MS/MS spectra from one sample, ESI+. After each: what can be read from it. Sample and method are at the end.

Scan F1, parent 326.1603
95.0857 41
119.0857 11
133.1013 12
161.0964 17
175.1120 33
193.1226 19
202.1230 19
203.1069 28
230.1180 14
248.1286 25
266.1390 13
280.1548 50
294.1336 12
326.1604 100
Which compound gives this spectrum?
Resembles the [M+H]+ spectrum of 3-Pyrrolidineacetic acid, 2-carboxy-4-[(1Z,3E,5R)-5-carboxy-1-methyl-1,3-hexadien-1-yl]-, (2S,3S,4S)- (CC(=CC=CC(C)C(=O)O)C1CNC(C(=O)O)C1CC(=O)O, m/z 312.1442); the precursor differs by +CH2. Ion C16H24NO6+, neutral C16H23NO6. Likely change: one more CH2 (methylated form or homolog). The link is tentative. Elutes at 254 s.
Assigned peaks: 95.0857: C7H11+ | 119.0857: C9H11+ | 161.0964: C11H13O+ | 175.1120: C12H15O+ | 193.1226: C12H17O2+ | 202.1230: C13H16NO+ | 203.1069: C13H15O2+ | 230.1180: C14H16NO2+ | 248.1286: C14H18NO3+ | 266.1390: C14H20NO4+ | 280.1548: C15H22NO4+ | 294.1336: C15H20NO5+ | 326.1604: precursor

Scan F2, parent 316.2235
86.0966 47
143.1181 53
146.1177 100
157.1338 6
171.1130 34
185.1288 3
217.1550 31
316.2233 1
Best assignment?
C15H30N3O4+; most likely C15H29N3O4 as [M+H]+. No structure assigned. Elutes at 254 s.
Assigned peaks: 86.0966: C5H12N+ | 143.1181: C7H15N2O+ | 146.1177: C7H16NO2+ | 157.1338: C8H17N2O+ | 171.1130: C8H15N2O2+ | 217.1550: C10H21N2O3+ | 316.2233: precursor

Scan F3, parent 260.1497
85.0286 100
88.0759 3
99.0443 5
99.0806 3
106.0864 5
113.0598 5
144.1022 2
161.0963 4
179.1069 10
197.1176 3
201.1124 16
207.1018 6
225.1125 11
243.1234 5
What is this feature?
[M+H]+ of CAR 5:1;O, C12H21NO5 (rule-based lipid annotation). Only the carbons, unsaturation and extra oxygens of the chain are known. Elutes at 255 s.
Assigned peaks: 85.0286: C4H5O2+ | 99.0443: C5H7O2+ | 106.0864: C4H12NO2+ | 113.0598: C6H9O2+ | 179.1069: C11H15O2+ | 201.1124: C10H17O4+ | 207.1018: C12H15O3+ | 225.1125: C12H17O4+ | 243.1234: C12H19O5+

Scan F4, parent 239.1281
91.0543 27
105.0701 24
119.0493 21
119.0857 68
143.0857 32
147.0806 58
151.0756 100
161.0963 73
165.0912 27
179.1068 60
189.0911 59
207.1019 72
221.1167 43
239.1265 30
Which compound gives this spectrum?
Ion formula C13H19O4+; adduct and structure open. Elutes at 256 s.
Assigned peaks: 91.0543: C7H7+ | 105.0701: C8H9+ | 119.0493: C8H7O+ | 119.0857: C9H11+ | 143.0857: C11H11+ | 147.0806: C10H11O+ | 151.0756: C9H11O2+ | 161.0963: C11H13O+ | 165.0912: C10H13O2+ | 179.1068: C11H15O2+ | 189.0911: C12H13O2+ | 207.1019: C12H15O3+ | 221.1167: C13H17O3+ | 239.1265: precursor

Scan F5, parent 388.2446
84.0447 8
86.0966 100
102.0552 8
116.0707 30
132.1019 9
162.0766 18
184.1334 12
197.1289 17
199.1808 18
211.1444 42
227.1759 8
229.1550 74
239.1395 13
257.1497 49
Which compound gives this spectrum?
C18H34N3O6+; most likely C18H33N3O6 as [M+H]+. No structure assigned. Elutes at 256 s.
Assigned peaks: 84.0447: C4H6NO+ | 86.0966: C5H12N+ | 102.0552: C4H8NO2+ | 116.0707: C5H10NO2+ | 132.1019: C6H14NO2+ | 162.0766: C6H12NO4+ | 184.1334: C10H18NO2+ | 197.1289: C10H17N2O2+ | 199.1808: C11H23N2O+ | 211.1444: C11H19N2O2+ | 227.1759: C12H23N2O2+ | 229.1550: C11H21N2O3+ | 239.1395: C12H19N2O3+ | 257.1497: C12H21N2O4+

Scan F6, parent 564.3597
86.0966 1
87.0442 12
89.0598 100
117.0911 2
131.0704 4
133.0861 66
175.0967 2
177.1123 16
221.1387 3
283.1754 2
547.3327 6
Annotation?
[M+NH4]+, C24H50O13, C(COCCOCCOCCOCCO)OCCOCCOCCOCCOCCOCCOCCO, dodecaethylene glycol [level 2]. Elutes at 257 s.
Assigned peaks: 87.0442: C4H7O2+ | 89.0598: C4H9O2+ | 117.0911: C6H13O2+ | 131.0704: C6H11O3+ | 175.0967: C8H15O4+ | 177.1123: C8H17O4+ | 221.1387: C10H21O5+ | 547.3327: C24H51O13+

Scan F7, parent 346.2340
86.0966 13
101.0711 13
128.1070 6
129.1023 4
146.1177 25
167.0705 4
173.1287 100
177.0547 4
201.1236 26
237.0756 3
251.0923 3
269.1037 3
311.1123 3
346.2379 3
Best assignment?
C16H32N3O5+; most likely C16H31N3O5 as [M+H]+. No structure assigned. Elutes at 257 s.
Assigned peaks: 86.0966: C5H12N+ | 101.0711: C4H9N2O+ | 128.1070: C7H14NO+ | 129.1023: C6H13N2O+ | 146.1177: C7H16NO2+ | 173.1287: C8H17N2O2+ | 201.1236: C9H17N2O3+ | 346.2379: precursor

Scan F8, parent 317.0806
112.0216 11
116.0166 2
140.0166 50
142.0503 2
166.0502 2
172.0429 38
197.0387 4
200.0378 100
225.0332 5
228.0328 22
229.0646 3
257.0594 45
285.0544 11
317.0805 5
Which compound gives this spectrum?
C12H17N2O6S+; most likely C12H16N2O6S as [M+H]+. No structure assigned. Class: Carboxylic acids and derivatives. Elutes at 258 s.
Ranked candidates for C12H16N2O6S [M+H]+: COC(=O)CNC(=O)C1CSC2(C(=O)OC)CCC(=O)N12 (in silico): 0.11 | none of these: 0.89
Assigned peaks: 112.0216: C5H6NS+ | 140.0166: C6H6NOS+ | 172.0429: C7H10NO2S+ | 197.0387: C8H9N2O2S+ | 200.0378: C8H10NO3S+ | 225.0332: C9H9N2O3S+ | 228.0328: C9H10NO4S+ | 257.0594: C10H13N2O4S+ | 285.0544: C11H13N2O5S+ | 317.0805: precursor

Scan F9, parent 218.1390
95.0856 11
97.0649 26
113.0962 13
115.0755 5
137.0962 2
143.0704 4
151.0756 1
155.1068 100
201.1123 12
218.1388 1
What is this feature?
Ion formula C10H20NO4+; adduct and structure open. Elutes at 258 s.
Assigned peaks: 95.0856: C7H11+ | 97.0649: C6H9O+ | 113.0962: C7H13O+ | 115.0755: C6H11O2+ | 155.1068: C9H15O2+ | 201.1123: C10H17O4+ | 218.1388: precursor

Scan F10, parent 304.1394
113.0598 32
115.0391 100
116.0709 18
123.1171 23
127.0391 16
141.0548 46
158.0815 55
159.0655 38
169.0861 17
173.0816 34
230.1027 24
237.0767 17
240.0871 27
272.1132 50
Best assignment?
Ion formula C13H22NO7+; adduct and structure open. Elutes at 258 s.
Assigned peaks: 113.0598: C6H9O2+ | 115.0391: C5H7O3+ | 116.0709: C5H10NO2+ | 123.1171: C9H15+ | 127.0391: C6H7O3+ | 141.0548: C7H9O3+ | 158.0815: C7H12NO3+ | 159.0655: C7H11O4+ | 169.0861: C9H13O3+ | 173.0816: C8H13O4+ | 230.1027: C10H16NO5+ | 237.0767: C12H13O5+ | 240.0871: C11H14NO5+ | 272.1132: C12H18NO6+

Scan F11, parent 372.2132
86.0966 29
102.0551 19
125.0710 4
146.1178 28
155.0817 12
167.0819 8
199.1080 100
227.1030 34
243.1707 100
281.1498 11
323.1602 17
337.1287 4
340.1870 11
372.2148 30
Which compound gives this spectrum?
C17H30N3O6+; most likely C17H29N3O6 as [M+H]+. No structure assigned. Elutes at 259 s.
Assigned peaks: 86.0966: C5H12N+ | 102.0551: C4H8NO2+ | 125.0710: C6H9N2O+ | 146.1178: C7H16NO2+ | 155.0817: C7H11N2O2+ | 167.0819: C8H11N2O2+ | 199.1080: C9H15N2O3+ | 227.1030: C10H15N2O4+ | 243.1707: C12H23N2O3+ | 281.1498: C14H21N2O4+ | 323.1602: C16H23N2O5+ | 340.1870: C16H26N3O5+ | 372.2148: precursor

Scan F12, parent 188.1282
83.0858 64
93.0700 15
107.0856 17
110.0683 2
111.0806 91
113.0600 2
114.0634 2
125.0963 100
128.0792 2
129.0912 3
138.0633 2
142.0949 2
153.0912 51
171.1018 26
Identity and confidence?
Ion formula C9H18NO3+; adduct and structure open. Class: Lactones. Elutes at 259 s.
Assigned peaks: 83.0858: C6H11+ | 93.0700: C7H9+ | 107.0856: C8H11+ | 111.0806: C7H11O+ | 125.0963: C8H13O+ | 153.0912: C9H13O2+ | 171.1018: C9H15O3+

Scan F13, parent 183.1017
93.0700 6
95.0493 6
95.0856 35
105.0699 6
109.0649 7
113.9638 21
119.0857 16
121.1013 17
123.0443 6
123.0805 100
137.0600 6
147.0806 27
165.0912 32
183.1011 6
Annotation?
Ion formula C10H15O3+; adduct and structure open. Elutes at 260 s.
Assigned peaks: 93.0700: C7H9+ | 95.0493: C6H7O+ | 95.0856: C7H11+ | 105.0699: C8H9+ | 109.0649: C7H9O+ | 119.0857: C9H11+ | 123.0443: C7H7O2+ | 137.0600: C8H9O2+ | 147.0806: C10H11O+ | 165.0912: C10H13O2+ | 183.1011: precursor

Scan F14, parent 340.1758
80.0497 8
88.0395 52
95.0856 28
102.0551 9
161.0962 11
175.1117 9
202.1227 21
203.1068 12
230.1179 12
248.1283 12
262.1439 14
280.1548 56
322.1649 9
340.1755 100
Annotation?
C17H26NO6+; most likely C17H25NO6 as [M+H]+. No structure assigned. Elutes at 260 s.
Assigned peaks: 80.0497: C5H6N+ | 88.0395: C3H6NO2+ | 95.0856: C7H11+ | 102.0551: C4H8NO2+ | 161.0962: C11H13O+ | 175.1117: C12H15O+ | 202.1227: C13H16NO+ | 203.1068: C13H15O2+ | 230.1179: C14H16NO2+ | 248.1283: C14H18NO3+ | 262.1439: C15H20NO3+ | 280.1548: C15H22NO4+ | 322.1649: C17H24NO5+ | 340.1755: precursor

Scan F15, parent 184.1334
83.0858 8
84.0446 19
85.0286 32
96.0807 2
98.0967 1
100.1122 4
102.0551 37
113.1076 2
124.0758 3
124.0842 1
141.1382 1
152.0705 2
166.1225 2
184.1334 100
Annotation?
Ion formula C10H18NO2+; adduct and structure open. Elutes at 262 s.
Assigned peaks: 83.0858: C6H11+ | 84.0446: C4H6NO+ | 85.0286: C4H5O2+ | 96.0807: C6H10N+ | 100.1122: C6H14N+ | 102.0551: C4H8NO2+ | 124.0758: C7H10NO+ | 166.1225: C10H16NO+ | 184.1334: precursor

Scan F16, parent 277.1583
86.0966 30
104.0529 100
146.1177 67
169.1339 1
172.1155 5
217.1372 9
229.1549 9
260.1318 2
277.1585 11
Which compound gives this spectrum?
C12H25N2O3S+; most likely C12H24N2O3S as [M+H]+. No structure assigned. Class: Carboxylic acids and derivatives. Elutes at 263 s.
Assigned peaks: 86.0966: C5H12N+ | 104.0529: C4H10NS+ | 146.1177: C7H16NO2+ | 172.1155: C9H18NS+ | 217.1372: C10H21N2OS+ | 229.1549: C11H21N2O3+ | 277.1585: precursor

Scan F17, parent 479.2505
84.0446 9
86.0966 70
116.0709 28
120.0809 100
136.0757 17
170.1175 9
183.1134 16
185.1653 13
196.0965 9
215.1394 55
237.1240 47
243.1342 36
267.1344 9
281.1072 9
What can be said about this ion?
C23H35N4O7+; most likely C23H34N4O7 as [M+H]+. No structure assigned. Elutes at 264 s.
Assigned peaks: 84.0446: C4H6NO+ | 86.0966: C5H12N+ | 116.0709: C5H10NO2+ | 120.0809: C8H10N+ | 136.0757: C8H10NO+ | 170.1175: C9H16NO2+ | 183.1134: C9H15N2O2+ | 185.1653: C10H21N2O+ | 196.0965: C10H14NO3+ | 215.1394: C10H19N2O3+ | 237.1240: C12H17N2O3+ | 243.1342: C11H19N2O4+ | 267.1344: C13H19N2O4+

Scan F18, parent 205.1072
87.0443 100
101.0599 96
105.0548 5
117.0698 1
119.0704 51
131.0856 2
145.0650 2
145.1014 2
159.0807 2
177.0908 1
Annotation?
C9H17O5+; most likely C9H16O5 as [M+H]+. No structure assigned. Elutes at 265 s.
Assigned peaks: 87.0443: C4H7O2+ | 101.0599: C5H9O2+ | 105.0548: C4H9O3+ | 119.0704: C5H11O3+

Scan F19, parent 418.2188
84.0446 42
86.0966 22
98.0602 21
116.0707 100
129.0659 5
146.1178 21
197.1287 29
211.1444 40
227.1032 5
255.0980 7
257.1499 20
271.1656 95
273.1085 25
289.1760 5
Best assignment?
C18H32N3O8+; most likely C18H31N3O8 as [M+H]+. No structure assigned. Elutes at 265 s.
Assigned peaks: 84.0446: C4H6NO+ | 86.0966: C5H12N+ | 98.0602: C5H8NO+ | 116.0707: C5H10NO2+ | 129.0659: C5H9N2O2+ | 146.1178: C7H16NO2+ | 197.1287: C10H17N2O2+ | 211.1444: C11H19N2O2+ | 227.1032: C10H15N2O4+ | 255.0980: C11H15N2O5+ | 257.1499: C12H21N2O4+ | 271.1656: C13H23N2O4+ | 273.1085: C11H17N2O6+ | 289.1760: C13H25N2O5+

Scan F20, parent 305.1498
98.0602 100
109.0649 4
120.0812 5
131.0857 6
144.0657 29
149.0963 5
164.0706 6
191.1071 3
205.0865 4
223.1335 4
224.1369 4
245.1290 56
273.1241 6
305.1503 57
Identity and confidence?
Ion formula C16H21N2O4+; adduct and structure open. Class: Carboxylic acids and derivatives. Elutes at 266 s.
Assigned peaks: 98.0602: C5H8NO+ | 109.0649: C7H9O+ | 120.0812: C8H10N+ | 131.0857: C10H11+ | 144.0657: C6H10NO3+ | 149.0963: C10H13O+ | 164.0706: C9H10NO2+ | 223.1335: C13H19O3+ | 245.1290: C14H17N2O2+ | 273.1241: C15H17N2O3+ | 305.1503: precursor

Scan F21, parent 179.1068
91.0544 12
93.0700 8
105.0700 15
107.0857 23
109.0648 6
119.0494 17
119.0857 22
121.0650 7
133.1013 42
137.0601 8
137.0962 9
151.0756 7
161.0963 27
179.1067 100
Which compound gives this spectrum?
Ion formula C11H15O2+; adduct and structure open. Possibly formed in the source. Elutes at 267 s.
Assigned peaks: 91.0544: C7H7+ | 93.0700: C7H9+ | 105.0700: C8H9+ | 107.0857: C8H11+ | 109.0648: C7H9O+ | 119.0494: C8H7O+ | 119.0857: C9H11+ | 121.0650: C8H9O+ | 137.0601: C8H9O2+ | 137.0962: C9H13O+ | 151.0756: C9H11O2+ | 161.0963: C11H13O+ | 179.1067: precursor

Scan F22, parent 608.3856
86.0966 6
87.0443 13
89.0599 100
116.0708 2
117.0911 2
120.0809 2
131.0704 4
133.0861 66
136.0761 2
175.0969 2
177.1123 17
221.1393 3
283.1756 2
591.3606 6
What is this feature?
Ion formula C26H58NO14+; adduct and structure open. Elutes at 268 s.
Assigned peaks: 87.0443: C4H7O2+ | 89.0599: C4H9O2+ | 177.1123: C8H17O4+ | 591.3606: C26H55O14+

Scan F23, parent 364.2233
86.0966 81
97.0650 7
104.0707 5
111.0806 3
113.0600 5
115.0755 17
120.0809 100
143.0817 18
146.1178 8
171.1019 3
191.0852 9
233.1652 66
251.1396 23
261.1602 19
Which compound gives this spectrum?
C19H30N3O4+; most likely C19H29N3O4 as [M+H]+. No structure assigned. Elutes at 268 s.
Assigned peaks: 86.0966: C5H12N+ | 97.0650: C6H9O+ | 104.0707: C4H10NO2+ | 113.0600: C6H9O2+ | 115.0755: C6H11O2+ | 120.0809: C8H10N+ | 143.0817: C6H11N2O2+ | 146.1178: C7H16NO2+ | 191.0852: C15H11+ | 233.1652: C14H21N2O+ | 251.1396: C13H19N2O3+ | 261.1602: C15H21N2O2+

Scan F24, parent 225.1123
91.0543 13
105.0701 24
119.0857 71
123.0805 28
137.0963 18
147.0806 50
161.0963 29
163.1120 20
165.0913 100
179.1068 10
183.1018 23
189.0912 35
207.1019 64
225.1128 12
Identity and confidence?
Ion formula C12H17O4+; adduct and structure open. Elutes at 269 s.
Assigned peaks: 91.0543: C7H7+ | 105.0701: C8H9+ | 119.0857: C9H11+ | 137.0963: C9H13O+ | 147.0806: C10H11O+ | 161.0963: C11H13O+ | 163.1120: C11H15O+ | 165.0913: C10H13O2+ | 179.1068: C11H15O2+ | 183.1018: C10H15O3+ | 189.0912: C12H13O2+ | 207.1019: C12H15O3+ | 225.1128: precursor

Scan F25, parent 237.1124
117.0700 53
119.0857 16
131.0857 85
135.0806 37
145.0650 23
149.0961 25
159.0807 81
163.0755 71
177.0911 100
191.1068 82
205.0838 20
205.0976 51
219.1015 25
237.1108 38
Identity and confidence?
Ion formula C13H17O4+; adduct and structure open. Elutes at 269 s.
Assigned peaks: 117.0700: C9H9+ | 119.0857: C9H11+ | 131.0857: C10H11+ | 135.0806: C9H11O+ | 145.0650: C10H9O+ | 149.0961: C10H13O+ | 159.0807: C11H11O+ | 163.0755: C10H11O2+ | 177.0911: C11H13O2+ | 191.1068: C12H15O2+ | 219.1015: C13H15O3+ | 237.1108: precursor

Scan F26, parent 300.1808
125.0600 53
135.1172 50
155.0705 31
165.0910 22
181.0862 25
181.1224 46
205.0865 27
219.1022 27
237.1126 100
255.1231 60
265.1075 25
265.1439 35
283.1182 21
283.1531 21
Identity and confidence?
Ion formula C15H26NO5+; adduct and structure open. Elutes at 269 s.
Assigned peaks: 125.0600: C7H9O2+ | 135.1172: C10H15+ | 155.0705: C8H11O3+ | 165.0910: C10H13O2+ | 181.0862: C10H13O3+ | 181.1224: C11H17O2+ | 205.0865: C12H13O3+ | 219.1022: C13H15O3+ | 237.1126: C13H17O4+ | 255.1231: C13H19O5+ | 265.1439: C15H21O4+

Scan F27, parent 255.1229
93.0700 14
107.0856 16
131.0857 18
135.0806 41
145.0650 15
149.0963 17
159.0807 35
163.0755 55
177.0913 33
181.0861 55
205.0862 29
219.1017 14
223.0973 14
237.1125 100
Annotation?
Ion formula C13H19O5+; adduct and structure open. Possibly an in-source product of F26. Elutes at 270 s.
Assigned peaks: 93.0700: C7H9+ | 107.0856: C8H11+ | 131.0857: C10H11+ | 135.0806: C9H11O+ | 145.0650: C10H9O+ | 149.0963: C10H13O+ | 159.0807: C11H11O+ | 163.0755: C10H11O2+ | 177.0913: C11H13O2+ | 181.0861: C10H13O3+ | 205.0862: C12H13O3+ | 219.1017: C13H15O3+ | 223.0973: C12H15O4+ | 237.1125: C13H17O4+

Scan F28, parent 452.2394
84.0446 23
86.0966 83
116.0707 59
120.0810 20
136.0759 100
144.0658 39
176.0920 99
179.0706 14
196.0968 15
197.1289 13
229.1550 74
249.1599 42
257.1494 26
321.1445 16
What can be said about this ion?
C22H34N3O7+; most likely C22H33N3O7 as [M+H]+. No structure assigned. Class: Polypeptides. Elutes at 270 s.
Assigned peaks: 84.0446: C4H6NO+ | 86.0966: C5H12N+ | 116.0707: C5H10NO2+ | 120.0810: C8H10N+ | 136.0759: C8H10NO+ | 144.0658: C6H10NO3+ | 176.0920: C7H14NO4+ | 179.0706: C10H11O3+ | 196.0968: C10H14NO3+ | 197.1289: C10H17N2O2+ | 229.1550: C11H21N2O3+ | 249.1599: C14H21N2O2+ | 257.1494: C12H21N2O4+ | 321.1445: C16H21N2O5+

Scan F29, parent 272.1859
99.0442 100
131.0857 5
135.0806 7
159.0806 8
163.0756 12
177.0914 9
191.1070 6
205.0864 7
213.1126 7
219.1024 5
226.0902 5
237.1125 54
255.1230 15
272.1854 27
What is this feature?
Ion formula C14H26NO4+; adduct and structure open. Elutes at 270 s.
Assigned peaks: 99.0442: C5H7O2+ | 131.0857: C10H11+ | 135.0806: C9H11O+ | 159.0806: C11H11O+ | 177.0914: C11H13O2+ | 191.1070: C12H15O2+ | 213.1126: C11H17O4+ | 272.1854: precursor

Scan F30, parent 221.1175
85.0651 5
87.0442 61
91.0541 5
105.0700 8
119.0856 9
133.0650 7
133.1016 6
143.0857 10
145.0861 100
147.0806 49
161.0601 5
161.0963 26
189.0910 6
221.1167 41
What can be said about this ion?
Ion formula C13H17O3+; adduct and structure open. Elutes at 270 s.
Assigned peaks: 85.0651: C5H9O+ | 87.0442: C4H7O2+ | 91.0541: C7H7+ | 105.0700: C8H9+ | 119.0856: C9H11+ | 133.0650: C9H9O+ | 143.0857: C11H11+ | 145.0861: C7H13O3+ | 147.0806: C10H11O+ | 161.0601: C10H9O2+ | 161.0963: C11H13O+ | 189.0910: C12H13O2+ | 221.1167: precursor

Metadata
Organism or sample type: Pseudo-nitzschia cuspidata
Mass spectrometer: Q Exactive
Study design: Cultures of the diatom Pseudo-nitzschia cuspidata treated with jasmonic acid were analysed by LC-MS on a Q Exactive, alongside domoic acid and related standards, blanks and QC runs.
This injection: treatment: jasmonic acid; method: Q Exactive
Dataset: 220420 PcuspJA EnvMetabOrbi
Tags: Ocean
